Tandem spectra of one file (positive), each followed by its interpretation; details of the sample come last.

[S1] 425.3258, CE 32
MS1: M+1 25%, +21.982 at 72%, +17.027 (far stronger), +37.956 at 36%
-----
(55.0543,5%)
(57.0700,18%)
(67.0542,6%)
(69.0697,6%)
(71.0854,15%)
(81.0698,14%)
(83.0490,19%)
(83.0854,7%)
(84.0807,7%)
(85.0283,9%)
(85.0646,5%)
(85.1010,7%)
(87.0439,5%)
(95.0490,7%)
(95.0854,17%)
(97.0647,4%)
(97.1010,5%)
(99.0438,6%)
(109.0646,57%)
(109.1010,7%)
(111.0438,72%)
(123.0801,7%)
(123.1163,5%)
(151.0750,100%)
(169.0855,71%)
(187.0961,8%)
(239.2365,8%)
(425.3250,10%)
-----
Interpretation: Tentative composition C25H45O5+. Confidence 0.53. Observed at 413 s.
Fragment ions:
- 55.0543: C4H7+
- 57.0700: C4H9+
- 67.0542: C5H7+
- 69.0697: C5H9+
- 71.0854: C5H11+
- 81.0698: C6H9+
- 83.0490: C5H7O+
- 83.0854: C6H11+
- 85.0283: C4H5O2+
- 85.0646: C5H9O+
- 85.1010: C6H13+
- 87.0439: C4H7O2+
- 95.0490: C6H7O+
- 95.0854: C7H11+
- 97.0647: C6H9O+
- 97.1010: C7H13+
- 99.0438: C5H7O2+
- 109.0646: C7H9O+
- 109.1010: C8H13+
- 111.0438: C6H7O2+
- 151.0750: C9H11O2+
- 169.0855: C9H13O3+
- 187.0961: C9H15O4+
- 239.2365: C16H31O+
- 425.3250: C25H45O5+ precursor

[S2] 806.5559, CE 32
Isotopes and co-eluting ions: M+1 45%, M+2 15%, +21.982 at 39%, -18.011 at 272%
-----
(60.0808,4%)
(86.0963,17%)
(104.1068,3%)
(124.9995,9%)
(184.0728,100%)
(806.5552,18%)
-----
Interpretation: The ion is C42H81NO11P+. Confidence 0.96. Observed at 414 s.
Fragment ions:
- 86.0963: C5H12N+
- 124.9995: C2H6O4P+
- 184.0728: C5H15NO4P+
- 806.5552: C42H81NO11P+ precursor

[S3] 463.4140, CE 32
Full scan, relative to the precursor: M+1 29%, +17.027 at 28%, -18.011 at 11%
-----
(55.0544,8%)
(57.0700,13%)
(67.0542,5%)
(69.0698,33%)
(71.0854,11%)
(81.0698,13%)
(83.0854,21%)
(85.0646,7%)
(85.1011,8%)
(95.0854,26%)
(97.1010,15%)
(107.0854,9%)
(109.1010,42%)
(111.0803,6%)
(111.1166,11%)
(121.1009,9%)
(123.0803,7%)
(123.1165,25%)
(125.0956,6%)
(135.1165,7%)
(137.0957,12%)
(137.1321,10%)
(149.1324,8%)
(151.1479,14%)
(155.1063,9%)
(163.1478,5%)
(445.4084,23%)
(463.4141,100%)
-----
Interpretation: Tentative composition C30H55O3+. Confidence 0.88. Observed at 414 s.
Fragment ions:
- 55.0544: C4H7+
- 57.0700: C4H9+
- 67.0542: C5H7+
- 69.0698: C5H9+
- 71.0854: C5H11+
- 81.0698: C6H9+
- 83.0854: C6H11+
- 85.0646: C5H9O+
- 85.1011: C6H13+
- 95.0854: C7H11+
- 97.1010: C7H13+
- 107.0854: C8H11+
- 109.1010: C8H13+
- 111.0803: C7H11O+
- 111.1166: C8H15+
- 125.0956: C8H13O+
- 135.1165: C10H15+
- 137.0957: C9H13O+
- 137.1321: C10H17+
- 149.1324: C11H17+
- 151.1479: C11H19+
- 155.1063: C9H15O2+
- 163.1478: C12H19+
- 463.4141: C30H55O3+ precursor

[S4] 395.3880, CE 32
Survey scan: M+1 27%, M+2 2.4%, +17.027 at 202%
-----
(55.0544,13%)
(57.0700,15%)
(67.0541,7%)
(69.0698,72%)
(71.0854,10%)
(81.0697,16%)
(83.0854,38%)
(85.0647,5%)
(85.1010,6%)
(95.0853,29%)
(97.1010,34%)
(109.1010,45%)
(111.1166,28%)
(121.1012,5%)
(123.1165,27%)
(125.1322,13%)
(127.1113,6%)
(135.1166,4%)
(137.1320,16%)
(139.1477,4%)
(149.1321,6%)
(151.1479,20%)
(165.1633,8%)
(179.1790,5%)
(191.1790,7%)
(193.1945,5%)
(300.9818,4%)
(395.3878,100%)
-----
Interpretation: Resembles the [M+H]+ spectrum of FA 22:1 (m/z 339.3258); the precursor differs by +C4H8. (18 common, 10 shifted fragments) That gives C26H50O2 ([M+H]+). Likely change: C4H8 more (longer chain). Treat the relationship as a lead only. Observed at 415 s.
Fragment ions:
- 55.0544: C4H7+
- 57.0700: C4H9+
- 67.0541: C5H7+
- 69.0698: C5H9+
- 71.0854: C5H11+
- 81.0697: C6H9+
- 83.0854: C6H11+
- 85.0647: C5H9O+
- 85.1010: C6H13+
- 95.0853: C7H11+
- 97.1010: C7H13+
- 109.1010: C8H13+
- 111.1166: C8H15+
- 125.1322: C9H17+
- 127.1113: C8H15O+
- 135.1166: C10H15+
- 137.1320: C10H17+
- 139.1477: C10H19+
- 149.1321: C11H17+
- 151.1479: C11H19+
- 165.1633: C12H21+
- 179.1790: C13H23+
- 191.1790: C14H23+
- 193.1945: C14H25+
- 395.3878: C26H51O2+ precursor

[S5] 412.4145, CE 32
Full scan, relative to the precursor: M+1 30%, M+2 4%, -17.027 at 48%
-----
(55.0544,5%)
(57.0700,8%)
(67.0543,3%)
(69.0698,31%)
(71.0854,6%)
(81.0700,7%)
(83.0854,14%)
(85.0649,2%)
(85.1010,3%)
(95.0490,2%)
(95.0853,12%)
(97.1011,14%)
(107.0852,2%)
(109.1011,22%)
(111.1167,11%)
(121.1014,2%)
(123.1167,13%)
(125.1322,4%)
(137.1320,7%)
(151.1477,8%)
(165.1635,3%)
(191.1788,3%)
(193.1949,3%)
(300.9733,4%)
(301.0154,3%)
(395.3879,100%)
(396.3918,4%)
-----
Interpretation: Likely formula C26H50O2 ([M+NH4]+, ion C26H54NO2+). Confidence 0.95. Observed at 416 s.
Fragment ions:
- 55.0544: C4H7+
- 57.0700: C4H9+
- 69.0698: C5H9+
- 71.0854: C5H11+
- 81.0700: C6H9+
- 83.0854: C6H11+
- 95.0853: C7H11+
- 97.1011: C7H13+
- 109.1011: C8H13+
- 111.1167: C8H15+
- 125.1322: C9H17+
- 137.1320: C10H17+
- 151.1477: C11H19+
- 395.3879: C26H51O2+ (loss of NH3)

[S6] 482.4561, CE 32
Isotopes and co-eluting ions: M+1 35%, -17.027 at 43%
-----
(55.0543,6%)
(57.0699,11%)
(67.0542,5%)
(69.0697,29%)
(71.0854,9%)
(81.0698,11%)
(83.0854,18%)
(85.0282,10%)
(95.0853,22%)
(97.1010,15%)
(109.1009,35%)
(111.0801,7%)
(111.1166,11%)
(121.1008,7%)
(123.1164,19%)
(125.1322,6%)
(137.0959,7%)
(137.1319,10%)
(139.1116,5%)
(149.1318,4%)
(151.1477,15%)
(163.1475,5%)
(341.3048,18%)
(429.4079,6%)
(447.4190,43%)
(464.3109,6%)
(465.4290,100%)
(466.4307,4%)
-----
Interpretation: The ion is C30H60NO3+. Confidence 0.96. Observed at 416 s.
Fragment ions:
- 55.0543: C4H7+
- 57.0699: C4H9+
- 67.0542: C5H7+
- 69.0697: C5H9+
- 71.0854: C5H11+
- 81.0698: C6H9+
- 83.0854: C6H11+
- 85.0282: C4H5O2+
- 95.0853: C7H11+
- 97.1010: C7H13+
- 109.1009: C8H13+
- 111.0801: C7H11O+
- 111.1166: C8H15+
- 125.1322: C9H17+
- 137.0959: C9H13O+
- 137.1319: C10H17+
- 139.1116: C9H15O+
- 149.1318: C11H17+
- 151.1477: C11H19+
- 163.1475: C12H19+
- 341.3048: C21H41O3+
- 429.4079: C30H53O+ (loss of 2 H2O + NH3)
- 447.4190: C30H55O2+ (loss of H2O + NH3)
- 465.4290: C30H57O3+ (loss of NH3)

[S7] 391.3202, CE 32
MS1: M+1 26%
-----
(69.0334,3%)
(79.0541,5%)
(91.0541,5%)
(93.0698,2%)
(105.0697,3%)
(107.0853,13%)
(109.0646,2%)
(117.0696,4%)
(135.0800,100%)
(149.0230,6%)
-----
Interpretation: The ion is C25H43O3+. Confidence 0.90. Observed at 417 s.
Fragment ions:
- 79.0541: C6H7+
- 91.0541: C7H7+
- 107.0853: C8H11+
- 117.0696: C9H9+
- 135.0800: C9H11O+

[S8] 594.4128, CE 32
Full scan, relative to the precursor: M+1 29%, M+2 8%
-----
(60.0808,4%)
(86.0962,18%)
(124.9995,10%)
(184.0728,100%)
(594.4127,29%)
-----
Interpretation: Likely formula C30H60NO8P ([M+H]+, ion C30H61NO8P+). Class: Glycerophospholipids. Confidence 0.93. Observed at 417 s.
Fragment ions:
- 86.0962: C5H12N+
- 124.9995: C2H6O4P+
- 184.0728: C5H15NO4P+
- 594.4127: C30H61NO8P+ precursor

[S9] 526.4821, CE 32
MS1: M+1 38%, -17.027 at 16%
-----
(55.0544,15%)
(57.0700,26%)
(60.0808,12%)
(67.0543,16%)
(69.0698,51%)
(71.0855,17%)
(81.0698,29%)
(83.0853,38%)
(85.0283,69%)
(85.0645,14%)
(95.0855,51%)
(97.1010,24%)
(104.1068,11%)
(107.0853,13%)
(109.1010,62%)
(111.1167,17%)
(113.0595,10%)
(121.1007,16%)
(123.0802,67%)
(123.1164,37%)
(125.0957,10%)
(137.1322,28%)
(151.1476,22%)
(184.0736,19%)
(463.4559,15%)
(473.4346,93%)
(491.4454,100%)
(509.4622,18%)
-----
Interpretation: Likely formula C32H60O4 ([M+NH4]+, ion C32H64NO4+). Confidence 0.90. Observed at 418 s.
Fragment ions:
- 55.0544: C4H7+
- 57.0700: C4H9+
- 67.0543: C5H7+
- 69.0698: C5H9+
- 71.0855: C5H11+
- 81.0698: C6H9+
- 83.0853: C6H11+
- 85.0283: C4H5O2+
- 85.0645: C5H9O+
- 95.0855: C7H11+
- 97.1010: C7H13+
- 107.0853: C8H11+
- 109.1010: C8H13+
- 111.1167: C8H15+
- 113.0595: C6H9O2+
- 125.0957: C8H13O+
- 137.1322: C10H17+
- 151.1476: C11H19+
- 473.4346: C32H57O2+ (loss of 2 H2O + NH3)
- 491.4454: C32H59O3+ (loss of H2O + NH3)
Ranked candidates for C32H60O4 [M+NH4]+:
- [4,5-dimethyl-1-(6-oxooxan-2-yl)tricosan-2-yl] acetate, CCCCCCCCCCCCCCCCCCC(C)C(C)CC(CC1CCCC(=O)O1)OC(C)=O 10%
- not listed 90%

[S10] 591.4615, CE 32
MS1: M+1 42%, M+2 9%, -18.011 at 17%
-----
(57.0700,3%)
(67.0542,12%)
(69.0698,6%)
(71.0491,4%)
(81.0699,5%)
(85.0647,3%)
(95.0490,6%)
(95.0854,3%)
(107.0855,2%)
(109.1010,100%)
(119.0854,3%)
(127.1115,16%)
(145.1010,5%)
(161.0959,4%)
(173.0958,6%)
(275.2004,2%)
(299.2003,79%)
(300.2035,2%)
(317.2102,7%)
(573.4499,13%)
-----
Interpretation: The ion is C36H63O6+. Confidence 0.99. Observed at 419 s.
Fragment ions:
- 67.0542: C5H7+
- 69.0698: C5H9+
- 71.0491: C4H7O+
- 81.0699: C6H9+
- 95.0490: C6H7O+
- 109.1010: C8H13+
- 127.1115: C8H15O+
- 145.1010: C11H13+
- 173.0958: C12H13O+
- 299.2003: C20H27O2+
- 317.2102: C20H29O3+
- 573.4499: C36H61O5+ (loss of H2O)

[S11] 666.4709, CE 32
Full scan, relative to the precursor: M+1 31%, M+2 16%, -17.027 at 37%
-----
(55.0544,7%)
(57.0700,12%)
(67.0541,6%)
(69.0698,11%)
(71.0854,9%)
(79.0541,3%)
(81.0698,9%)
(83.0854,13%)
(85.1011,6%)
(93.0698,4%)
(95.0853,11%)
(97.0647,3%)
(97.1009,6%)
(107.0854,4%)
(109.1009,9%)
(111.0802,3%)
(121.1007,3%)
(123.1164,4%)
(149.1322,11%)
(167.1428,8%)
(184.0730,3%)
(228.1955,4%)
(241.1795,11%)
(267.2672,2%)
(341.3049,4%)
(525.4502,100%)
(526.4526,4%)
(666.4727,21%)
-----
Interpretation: The ion is C34H69NO9P+. Class: Glycerophospholipids. Confidence 1.00. Observed at 419 s.
Fragment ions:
- 55.0544: C4H7+
- 57.0700: C4H9+
- 67.0541: C5H7+
- 69.0698: C5H9+
- 71.0854: C5H11+
- 81.0698: C6H9+
- 83.0854: C6H11+
- 85.1011: C6H13+
- 93.0698: C7H9+
- 95.0853: C7H11+
- 97.1009: C7H13+
- 109.1009: C8H13+
- 149.1322: C11H17+
- 167.1428: C11H19O+
- 241.1795: C14H25O3+
- 525.4502: C32H61O5+
- 666.4727: C34H69NO9P+ precursor

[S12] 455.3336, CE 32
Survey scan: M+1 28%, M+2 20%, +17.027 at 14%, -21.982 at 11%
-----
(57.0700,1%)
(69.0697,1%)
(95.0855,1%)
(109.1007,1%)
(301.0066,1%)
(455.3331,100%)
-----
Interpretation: Likely formula C24H48O6 ([M+Na]+, ion C24H48NaO6+). Class: Glycerolipids. Another ion of the same compound would help confirm this. Confidence 0.92. Observed at 421 s.
Fragment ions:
- 57.0700: C4H9+
- 69.0697: C5H9+
- 95.0855: C7H11+
- 109.1007: C8H13+
- 455.3331: C24H48NaO6+ precursor

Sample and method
Sample origin: Mus musculus
MS platform: Thermo Q Exactive HF hybrid Orbitrap
Medium: standard chow diet
Material: liver
Data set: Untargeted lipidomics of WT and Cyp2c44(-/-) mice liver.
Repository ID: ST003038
